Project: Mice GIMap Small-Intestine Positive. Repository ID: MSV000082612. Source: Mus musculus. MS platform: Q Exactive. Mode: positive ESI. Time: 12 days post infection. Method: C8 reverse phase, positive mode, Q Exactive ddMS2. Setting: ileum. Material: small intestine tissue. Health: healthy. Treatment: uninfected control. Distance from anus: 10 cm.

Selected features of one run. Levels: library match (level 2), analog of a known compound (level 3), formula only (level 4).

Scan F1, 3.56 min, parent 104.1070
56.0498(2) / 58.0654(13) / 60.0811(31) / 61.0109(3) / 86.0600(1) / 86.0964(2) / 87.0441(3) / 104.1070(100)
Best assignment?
Composition C5H14NO+; not identified further. Class: Organonitrogen compounds. Possibly formed in the source. Confidence 1.00.
Assigned peaks: m/z 56.0498 C3H6N+ (loss of C2H8O) | m/z 58.0654 C3H8N+ (loss of C2H6O) | m/z 60.0811 C3H10N+ (loss of C2H4O) | m/z 86.0964 C5H12N+ (loss of H2O) | m/z 104.1070 C5H14NO+ precursor

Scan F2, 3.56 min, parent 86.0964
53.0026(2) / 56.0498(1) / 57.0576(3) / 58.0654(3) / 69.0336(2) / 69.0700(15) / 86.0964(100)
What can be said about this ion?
Composition C5H12N+; not identified further. Confidence 1.00.
Assigned peaks: m/z 56.0498 C3H6N+ (loss of C2H6) | m/z 58.0654 C3H8N+ (loss of C2H4) | m/z 69.0700 C5H9+ (loss of NH3) | m/z 86.0964 C5H12N+ precursor

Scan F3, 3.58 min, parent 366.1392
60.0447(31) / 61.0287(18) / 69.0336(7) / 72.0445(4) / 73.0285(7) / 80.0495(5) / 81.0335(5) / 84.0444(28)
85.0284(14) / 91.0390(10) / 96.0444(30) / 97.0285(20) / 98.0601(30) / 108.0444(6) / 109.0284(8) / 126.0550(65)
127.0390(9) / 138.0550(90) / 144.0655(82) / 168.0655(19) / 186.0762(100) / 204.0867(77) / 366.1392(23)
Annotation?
Composition C14H24NO10+; not identified further. Class: Organooxygen compounds. Confidence 1.00.
Assigned peaks: m/z 60.0447 C2H6NO+ | m/z 61.0287 C2H5O2+ | m/z 69.0336 C4H5O+ | m/z 72.0445 C3H6NO+ | m/z 73.0285 C3H5O2+ | m/z 80.0495 C5H6N+ | m/z 81.0335 C5H5O+ | m/z 84.0444 C4H6NO+ | m/z 85.0284 C4H5O2+ | m/z 91.0390 C3H7O3+ | m/z 96.0444 C5H6NO+ | m/z 97.0285 C5H5O2+ | m/z 98.0601 C5H8NO+ | m/z 108.0444 C6H6NO+ | m/z 109.0284 C6H5O2+ | m/z 126.0550 C6H8NO2+ | m/z 127.0390 C6H7O3+ | m/z 138.0550 C7H8NO2+ | m/z 144.0655 C6H10NO3+ | m/z 168.0655 C8H10NO3+ | m/z 186.0762 C8H12NO4+ | m/z 204.0867 C8H14NO5+ | m/z 366.1392 C14H24NO10+ precursor

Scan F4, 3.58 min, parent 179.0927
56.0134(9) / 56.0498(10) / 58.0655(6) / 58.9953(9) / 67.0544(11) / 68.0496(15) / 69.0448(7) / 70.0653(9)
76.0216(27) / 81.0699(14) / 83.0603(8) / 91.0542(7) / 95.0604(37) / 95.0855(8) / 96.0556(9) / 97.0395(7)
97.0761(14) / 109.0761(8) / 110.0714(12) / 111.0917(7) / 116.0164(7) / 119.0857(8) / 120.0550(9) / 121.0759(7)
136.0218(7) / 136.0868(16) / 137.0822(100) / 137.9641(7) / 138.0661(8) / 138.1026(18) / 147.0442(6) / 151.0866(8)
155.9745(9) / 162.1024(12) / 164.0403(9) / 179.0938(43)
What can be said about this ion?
Composition C8H11N4O+; not identified further. Confidence 0.95.
Ranked candidates for C8H10N4O [M+H]+: 5-methyl-3-[(5-methylpyrazol-1-yl)methyl]-1,2,4-oxadiazole, Cc1nc(Cn2nccc2C)no1 0.21 | 5-methyl-3-[(4-methylpyrazol-1-yl)methyl]-1,2,4-oxadiazole, Cc1cnn(Cc2noc(C)n2)c1 0.07 | 5-methyl-3-[(3-methylpyrazol-1-yl)methyl]-1,2,4-oxadiazole, Cc1ccn(Cc2noc(C)n2)n1 0.05 | none of these 0.67
Assigned peaks: m/z 56.0134 C2H2NO+ | m/z 56.0498 C3H6N+ | m/z 58.0655 C3H8N+ | m/z 67.0544 C5H7+ | m/z 68.0496 C4H6N+ | m/z 69.0448 C3H5N2+ | m/z 70.0653 C4H8N+ | m/z 81.0699 C6H9+ (loss of C2H2N4O) | m/z 83.0603 C4H7N2+ (loss of C4H4N2O) | m/z 95.0604 C5H7N2+ (loss of C3H4N2O) | m/z 96.0556 C4H6N3+ (loss of C4H5NO) | m/z 97.0395 C4H5N2O+ (loss of C4H6N2) | m/z 97.0761 C5H9N2+ (loss of C3H2N2O) | m/z 109.0761 C6H9N2+ (loss of C2H2N2O) | m/z 110.0714 C5H8N3+ (loss of C3H3NO) | m/z 111.0917 C6H11N2+ (loss of C2N2O) | m/z 120.0550 C6H6N3+ (loss of C2H5NO) | m/z 121.0759 C7H9N2+ (loss of CH2N2O) | m/z 136.0868 C7H10N3+ (loss of HNCO) | m/z 137.0822 C6H9N4+ (loss of C2H2O) | m/z 138.0661 C6H8N3O+ (loss of C2H3N) | m/z 179.0938 C8H11N4O+ precursor

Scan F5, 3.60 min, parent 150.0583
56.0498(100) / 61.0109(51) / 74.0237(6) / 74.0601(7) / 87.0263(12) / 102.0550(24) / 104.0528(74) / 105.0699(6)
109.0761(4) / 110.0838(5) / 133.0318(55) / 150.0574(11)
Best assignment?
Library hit: Methionine; C5H11NO2S; [M+H]+; CSCCC(N)C(=O)O. Belongs to Organic acids and derivatives / Carboxylic acids and derivatives.
Assigned peaks: m/z 56.0498 C3H6N+ (loss of C2H6O2S) | m/z 61.0109 C2H5S+ (loss of C3H7NO2) | m/z 74.0237 C2H4NO2+ (loss of C3H8S) | m/z 74.0601 C3H8NO+ (loss of C2H4OS) | m/z 87.0263 C4H7S+ (loss of CH5NO2) | m/z 102.0550 C4H8NO2+ (loss of CH4S) | m/z 104.0528 C4H10NS+ (loss of CH2O2) | m/z 133.0318 C5H9O2S+ (loss of NH3) | m/z 150.0574 C5H12NO2S+ precursor

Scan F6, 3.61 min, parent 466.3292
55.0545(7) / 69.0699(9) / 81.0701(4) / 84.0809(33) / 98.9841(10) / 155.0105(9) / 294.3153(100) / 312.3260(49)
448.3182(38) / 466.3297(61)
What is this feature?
Likely formula C23H48NO6P ([M+H]+, ion C23H49NO6P+). Class: Glycerophospholipids. Confidence 0.97.
Assigned peaks: m/z 55.0545 C4H7+ | m/z 69.0699 C5H9+ | m/z 81.0701 C6H9+ | m/z 84.0809 C5H10N+ | m/z 98.9841 H4O4P+ | m/z 155.0105 C3H8O5P+ | m/z 294.3153 C20H40N+ | m/z 312.3260 C20H42NO+ | m/z 448.3182 C23H47NO5P+ (loss of H2O) | m/z 466.3297 C23H49NO6P+ precursor

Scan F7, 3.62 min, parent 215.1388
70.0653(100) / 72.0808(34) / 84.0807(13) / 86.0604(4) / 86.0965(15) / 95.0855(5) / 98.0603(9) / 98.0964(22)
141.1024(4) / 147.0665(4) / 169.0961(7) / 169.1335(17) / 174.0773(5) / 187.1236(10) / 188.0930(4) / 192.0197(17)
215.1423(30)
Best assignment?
Likely formula C10H18N2O3 ([M+H]+, ion C10H19N2O3+). Class: Carboxylic acids and derivatives. Confidence 0.91.
Ranked candidates for C10H18N2O3 [M+H]+: H-Pro-Val-OH, CC(C)C(NC(=O)C1CCCN1)C(=O)O 0.22 | none of these 0.78
Assigned peaks: m/z 70.0653 C4H8N+ | m/z 72.0808 C4H10N+ | m/z 84.0807 C5H10N+ | m/z 86.0604 C4H8NO+ | m/z 86.0965 C5H12N+ | m/z 95.0855 C7H11+ | m/z 98.0603 C5H8NO+ | m/z 98.0964 C6H12N+ | m/z 141.1024 C7H13N2O+ (loss of C3H6O2) | m/z 169.1335 C9H17N2O+ (loss of CH2O2)

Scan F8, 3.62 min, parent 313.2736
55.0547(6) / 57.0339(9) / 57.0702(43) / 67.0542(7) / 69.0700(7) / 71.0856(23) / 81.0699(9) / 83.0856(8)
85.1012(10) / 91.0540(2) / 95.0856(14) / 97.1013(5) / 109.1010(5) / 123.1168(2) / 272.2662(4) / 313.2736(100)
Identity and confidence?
Composition C19H37O3+; not identified further. Class: Glycerolipids. Confidence 1.00.
Assigned peaks: m/z 55.0547 C4H7+ | m/z 57.0339 C3H5O+ | m/z 57.0702 C4H9+ | m/z 67.0542 C5H7+ | m/z 69.0700 C5H9+ | m/z 71.0856 C5H11+ | m/z 81.0699 C6H9+ | m/z 83.0856 C6H11+ | m/z 85.1012 C6H13+ | m/z 91.0540 C7H7+ | m/z 95.0856 C7H11+ | m/z 97.1013 C7H13+ | m/z 109.1010 C8H13+ | m/z 123.1168 C9H15+ | m/z 313.2736 C19H37O3+ precursor

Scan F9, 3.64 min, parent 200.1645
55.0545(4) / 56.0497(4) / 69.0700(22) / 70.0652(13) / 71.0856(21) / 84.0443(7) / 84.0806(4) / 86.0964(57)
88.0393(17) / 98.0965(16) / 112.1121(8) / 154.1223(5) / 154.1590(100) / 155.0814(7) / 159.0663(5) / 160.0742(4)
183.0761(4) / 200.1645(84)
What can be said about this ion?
Composition C11H22NO2+; not identified further. Class: Carboxylic acids and derivatives. Confidence 0.99.
Assigned peaks: m/z 55.0545 C4H7+ | m/z 56.0497 C3H6N+ | m/z 69.0700 C5H9+ | m/z 70.0652 C4H8N+ | m/z 71.0856 C5H11+ | m/z 84.0443 C4H6NO+ | m/z 84.0806 C5H10N+ | m/z 86.0964 C5H12N+ | m/z 88.0393 C3H6NO2+ | m/z 98.0965 C6H12N+ | m/z 112.1121 C7H14N+ (loss of C4H8O2) | m/z 154.1223 C9H16NO+ (loss of C2H6O) | m/z 154.1590 C10H20N+ (loss of CH2O2) | m/z 200.1645 C11H22NO2+ precursor

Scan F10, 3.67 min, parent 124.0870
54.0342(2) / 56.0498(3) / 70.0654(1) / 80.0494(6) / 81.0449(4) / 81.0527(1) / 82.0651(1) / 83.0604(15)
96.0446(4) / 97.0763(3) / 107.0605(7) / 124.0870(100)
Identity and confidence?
Composition C6H10N3+; not identified further. Confidence 1.00.
Assigned peaks: m/z 54.0342 C3H4N+ (loss of C3H6N2) | m/z 56.0498 C3H6N+ (loss of C3H4N2) | m/z 70.0654 C4H8N+ (loss of C2H2N2) | m/z 80.0494 C5H6N+ (loss of CH4N2) | m/z 81.0449 C4H5N2+ (loss of C2H5N) | m/z 82.0651 C5H8N+ (loss of CH2N2) | m/z 83.0604 C4H7N2+ (loss of C2H3N) | m/z 97.0763 C5H9N2+ (loss of HCN) | m/z 107.0605 C6H7N2+ (loss of NH3) | m/z 124.0870 C6H10N3+ precursor

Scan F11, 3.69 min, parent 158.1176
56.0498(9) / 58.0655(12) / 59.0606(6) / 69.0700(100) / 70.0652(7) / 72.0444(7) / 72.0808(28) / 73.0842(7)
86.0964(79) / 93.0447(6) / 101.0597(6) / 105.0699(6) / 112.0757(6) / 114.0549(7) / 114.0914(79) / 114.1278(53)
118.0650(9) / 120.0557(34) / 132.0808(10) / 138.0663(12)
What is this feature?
Composition C8H16NO2+; not identified further. Confidence 0.98.
Assigned peaks: m/z 56.0498 C3H6N+ | m/z 58.0655 C3H8N+ | m/z 69.0700 C5H9+ (loss of C3H7NO2) | m/z 70.0652 C4H8N+ (loss of C4H8O2) | m/z 72.0444 C3H6NO+ (loss of C5H10O) | m/z 72.0808 C4H10N+ (loss of C4H6O2) | m/z 86.0964 C5H12N+ (loss of C3H4O2) | m/z 101.0597 C5H9O2+ (loss of C3H7N) | m/z 105.0699 C8H9+ (loss of 2 H2O + NH3) | m/z 112.0757 C6H10NO+ (loss of C2H6O) | m/z 114.0549 C5H8NO2+ (loss of C3H8) | m/z 114.0914 C6H12NO+ (loss of C2H4O) | m/z 114.1278 C7H16N+ (loss of CO2)

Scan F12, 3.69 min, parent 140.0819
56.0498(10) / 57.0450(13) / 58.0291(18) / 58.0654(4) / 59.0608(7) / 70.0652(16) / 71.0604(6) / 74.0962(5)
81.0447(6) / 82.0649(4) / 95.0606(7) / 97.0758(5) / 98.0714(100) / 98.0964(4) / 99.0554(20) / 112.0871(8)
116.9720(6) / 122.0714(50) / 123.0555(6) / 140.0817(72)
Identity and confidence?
Composition C6H10N3O+; not identified further. Confidence 0.99.
Assigned peaks: m/z 56.0498 C3H6N+ (loss of C3H4N2O) | m/z 57.0450 C2H5N2+ (loss of C4H5NO) | m/z 58.0291 C2H4NO+ (loss of C4H6N2) | m/z 58.0654 C3H8N+ (loss of C3H2N2O) | m/z 59.0608 C2H7N2+ (loss of C4H3NO) | m/z 70.0652 C4H8N+ (loss of C2H2N2O) | m/z 71.0604 C3H7N2+ (loss of C3H3NO) | m/z 81.0447 C4H5N2+ (loss of C2H5NO) | m/z 82.0649 C5H8N+ (loss of CH2N2O) | m/z 95.0606 C5H7N2+ (loss of CH3NO) | m/z 97.0758 C5H9N2+ (loss of HNCO) | m/z 98.0714 C4H8N3+ (loss of C2H2O) | m/z 99.0554 C4H7N2O+ (loss of C2H3N) | m/z 112.0871 C5H10N3+ (loss of CO) | m/z 122.0714 C6H8N3+ (loss of H2O) | m/z 123.0555 C6H7N2O+ (loss of NH3) | m/z 140.0817 C6H10N3O+ precursor

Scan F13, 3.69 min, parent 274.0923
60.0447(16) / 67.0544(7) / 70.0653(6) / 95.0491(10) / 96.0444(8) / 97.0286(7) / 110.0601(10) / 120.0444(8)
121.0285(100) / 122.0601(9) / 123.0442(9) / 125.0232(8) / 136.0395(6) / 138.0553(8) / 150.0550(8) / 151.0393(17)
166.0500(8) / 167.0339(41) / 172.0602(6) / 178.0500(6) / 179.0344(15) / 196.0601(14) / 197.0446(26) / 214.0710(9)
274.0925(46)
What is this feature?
Composition C11H16NO7+; not identified further. Class: Organooxygen compounds. Confidence 1.00.
Assigned peaks: m/z 60.0447 C2H6NO+ | m/z 67.0544 C5H7+ | m/z 70.0653 C4H8N+ | m/z 95.0491 C6H7O+ | m/z 96.0444 C5H6NO+ | m/z 97.0286 C5H5O2+ | m/z 110.0601 C6H8NO+ | m/z 120.0444 C7H6NO+ | m/z 121.0285 C7H5O2+ | m/z 122.0601 C7H8NO+ | m/z 123.0442 C7H7O2+ | m/z 125.0232 C6H5O3+ | m/z 136.0395 C7H6NO2+ | m/z 138.0553 C7H8NO2+ | m/z 150.0550 C8H8NO2+ | m/z 151.0393 C8H7O3+ | m/z 166.0500 C8H8NO3+ | m/z 167.0339 C8H7O4+ | m/z 172.0602 C7H10NO4+ | m/z 178.0500 C9H8NO3+ (loss of C2H8O4) | m/z 179.0344 C9H7O4+ (loss of C2H9NO3) | m/z 196.0601 C9H10NO4+ (loss of C2H6O3) | m/z 197.0446 C9H9O5+ (loss of C2H7NO2) | m/z 214.0710 C9H12NO5+ (loss of C2H4O2) | m/z 274.0925 C11H16NO7+ precursor

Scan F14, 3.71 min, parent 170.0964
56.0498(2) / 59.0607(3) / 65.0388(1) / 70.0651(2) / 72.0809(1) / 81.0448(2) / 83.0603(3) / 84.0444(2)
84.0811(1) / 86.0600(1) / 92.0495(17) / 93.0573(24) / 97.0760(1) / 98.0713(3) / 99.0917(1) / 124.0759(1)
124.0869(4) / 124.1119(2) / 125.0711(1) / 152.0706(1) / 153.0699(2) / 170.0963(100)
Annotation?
Composition C12H12N+; not identified further. Class: Benzene and substituted derivatives. Confidence 1.00.
Assigned peaks: m/z 56.0498 C3H6N+ | m/z 65.0388 C5H5+ | m/z 70.0651 C4H8N+ | m/z 92.0495 C6H6N+ (loss of C6H6) | m/z 93.0573 C6H7N+• | m/z 153.0699 C12H9+ (loss of NH3) | m/z 170.0963 C12H12N+ precursor

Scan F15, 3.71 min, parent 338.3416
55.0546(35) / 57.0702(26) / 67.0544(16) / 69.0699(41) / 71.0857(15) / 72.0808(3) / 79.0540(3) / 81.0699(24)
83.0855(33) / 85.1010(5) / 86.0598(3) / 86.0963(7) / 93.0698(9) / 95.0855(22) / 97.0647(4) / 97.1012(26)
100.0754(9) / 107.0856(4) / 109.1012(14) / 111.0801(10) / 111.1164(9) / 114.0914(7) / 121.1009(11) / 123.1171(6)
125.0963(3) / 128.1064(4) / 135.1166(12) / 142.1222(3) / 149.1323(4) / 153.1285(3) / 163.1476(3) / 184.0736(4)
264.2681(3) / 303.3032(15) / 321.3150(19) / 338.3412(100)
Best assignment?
C22H43NO, seen as [M+H]+: FA 22:1 amide. Double-bond position and branching are not determined. (fatty acid amide).
Assigned peaks: m/z 55.0546 C4H7+ | m/z 57.0702 C4H9+ | m/z 67.0544 C5H7+ | m/z 69.0699 C5H9+ | m/z 71.0857 C5H11+ | m/z 79.0540 C6H7+ | m/z 81.0699 C6H9+ | m/z 83.0855 C6H11+ | m/z 85.1010 C6H13+ | m/z 86.0598 C4H8NO+ | m/z 93.0698 C7H9+ | m/z 95.0855 C7H11+ | m/z 97.0647 C6H9O+ | m/z 97.1012 C7H13+ | m/z 100.0754 C5H10NO+ | m/z 107.0856 C8H11+ | m/z 109.1012 C8H13+ | m/z 111.0801 C7H11O+ | m/z 111.1164 C8H15+ | m/z 114.0914 C6H12NO+ | m/z 121.1009 C9H13+ | m/z 123.1171 C9H15+ | m/z 125.0963 C8H13O+ | m/z 128.1064 C7H14NO+ | m/z 135.1166 C10H15+ | m/z 142.1222 C8H16NO+ | m/z 149.1323 C11H17+ | m/z 163.1476 C12H19+ | m/z 321.3150 C22H41O+ (loss of NH3) | m/z 338.3412 C22H44NO+ precursor

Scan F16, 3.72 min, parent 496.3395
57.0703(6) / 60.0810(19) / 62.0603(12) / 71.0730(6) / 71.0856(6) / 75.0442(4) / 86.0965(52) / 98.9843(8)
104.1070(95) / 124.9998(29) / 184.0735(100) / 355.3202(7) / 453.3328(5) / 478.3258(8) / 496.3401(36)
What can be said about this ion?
Composition C24H51NO7P+; not identified further. Class: Glycerophospholipids. Confidence 1.00.
Assigned peaks: m/z 57.0703 C4H9+ | m/z 60.0810 C3H10N+ | m/z 62.0603 C2H8NO+ | m/z 71.0856 C5H11+ | m/z 75.0442 C3H7O2+ | m/z 86.0965 C5H12N+ | m/z 98.9843 H4O4P+ | m/z 104.1070 C5H14NO+ | m/z 124.9998 C2H6O4P+ | m/z 184.0735 C5H15NO4P+ | m/z 355.3202 C22H43O3+ | m/z 453.3328 C23H50O6P+ (loss of HNCO) | m/z 496.3401 C24H51NO7P+ precursor

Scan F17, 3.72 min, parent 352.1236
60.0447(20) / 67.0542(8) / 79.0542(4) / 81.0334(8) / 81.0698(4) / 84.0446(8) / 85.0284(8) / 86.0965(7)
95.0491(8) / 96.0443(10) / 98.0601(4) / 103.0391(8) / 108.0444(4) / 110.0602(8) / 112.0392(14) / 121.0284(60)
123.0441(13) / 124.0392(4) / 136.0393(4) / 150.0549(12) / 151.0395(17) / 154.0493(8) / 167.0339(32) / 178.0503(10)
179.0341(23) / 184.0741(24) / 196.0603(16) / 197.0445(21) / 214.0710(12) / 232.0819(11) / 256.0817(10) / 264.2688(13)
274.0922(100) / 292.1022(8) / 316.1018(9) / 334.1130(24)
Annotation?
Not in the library, but it fragments like Aceneuramic acid (CC(=O)NC(C(O)CC(=O)C(=O)O)C(O)C(O)C(O)CO) offset by +42.0106 = +C2H2O. (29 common, 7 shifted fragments) Formula C13H21NO10, [M+H]+. Likely change: an acetyl group added. The scaffold is a hypothesis.
Assigned peaks: m/z 60.0447 C2H6NO+ | m/z 67.0542 C5H7+ | m/z 81.0334 C5H5O+ | m/z 84.0446 C4H6NO+ | m/z 85.0284 C4H5O2+ | m/z 95.0491 C6H7O+ | m/z 96.0443 C5H6NO+ | m/z 98.0601 C5H8NO+ | m/z 103.0391 C4H7O3+ | m/z 108.0444 C6H6NO+ | m/z 110.0602 C6H8NO+ | m/z 112.0392 C5H6NO2+ | m/z 121.0284 C7H5O2+ | m/z 123.0441 C7H7O2+ | m/z 136.0393 C7H6NO2+ | m/z 150.0549 C8H8NO2+ | m/z 151.0395 C8H7O3+ | m/z 154.0493 C7H8NO3+ | m/z 167.0339 C8H7O4+ | m/z 178.0503 C9H8NO3+ | m/z 179.0341 C9H7O4+ | m/z 214.0710 C9H12NO5+ | m/z 232.0819 C9H14NO6+ | m/z 256.0817 C11H14NO6+ (loss of C2H8O4) | m/z 274.0922 C11H16NO7+ (loss of C2H6O3) | m/z 292.1022 C11H18NO8+ (loss of C2H4O2) | m/z 316.1018 C13H18NO8+ (loss of 2 H2O) | m/z 334.1130 C13H20NO9+ (loss of H2O)

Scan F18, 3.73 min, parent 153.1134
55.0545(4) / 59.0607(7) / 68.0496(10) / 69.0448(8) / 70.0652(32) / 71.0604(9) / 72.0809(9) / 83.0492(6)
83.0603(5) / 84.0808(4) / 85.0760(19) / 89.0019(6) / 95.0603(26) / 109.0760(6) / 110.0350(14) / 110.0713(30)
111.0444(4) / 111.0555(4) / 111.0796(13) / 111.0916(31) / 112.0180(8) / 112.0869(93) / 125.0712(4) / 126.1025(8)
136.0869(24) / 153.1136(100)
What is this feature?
Composition C7H13N4+; not identified further. Confidence 0.99.
Assigned peaks: m/z 55.0545 C4H7+ (loss of C3H6N4) | m/z 59.0607 C2H7N2+ (loss of C5H6N2) | m/z 68.0496 C4H6N+ (loss of C3H7N3) | m/z 69.0448 C3H5N2+ (loss of C4H8N2) | m/z 70.0652 C4H8N+ (loss of C3H5N3) | m/z 71.0604 C3H7N2+ (loss of C4H6N2) | m/z 72.0809 C4H10N+ (loss of C3H3N3) | m/z 83.0603 C4H7N2+ (loss of C3H6N2) | m/z 84.0808 C5H10N+ (loss of C2H3N3) | m/z 85.0760 C4H9N2+ (loss of C3H4N2) | m/z 95.0603 C5H7N2+ (loss of C2H6N2) | m/z 109.0760 C6H9N2+ (loss of CH4N2) | m/z 110.0713 C5H8N3+ (loss of C2H5N) | m/z 111.0916 C6H11N2+ (loss of CH2N2) | m/z 112.0869 C5H10N3+ (loss of C2H3N) | m/z 126.1025 C6H12N3+ (loss of HCN) | m/z 136.0869 C7H10N3+ (loss of NH3) | m/z 153.1136 C7H13N4+ precursor
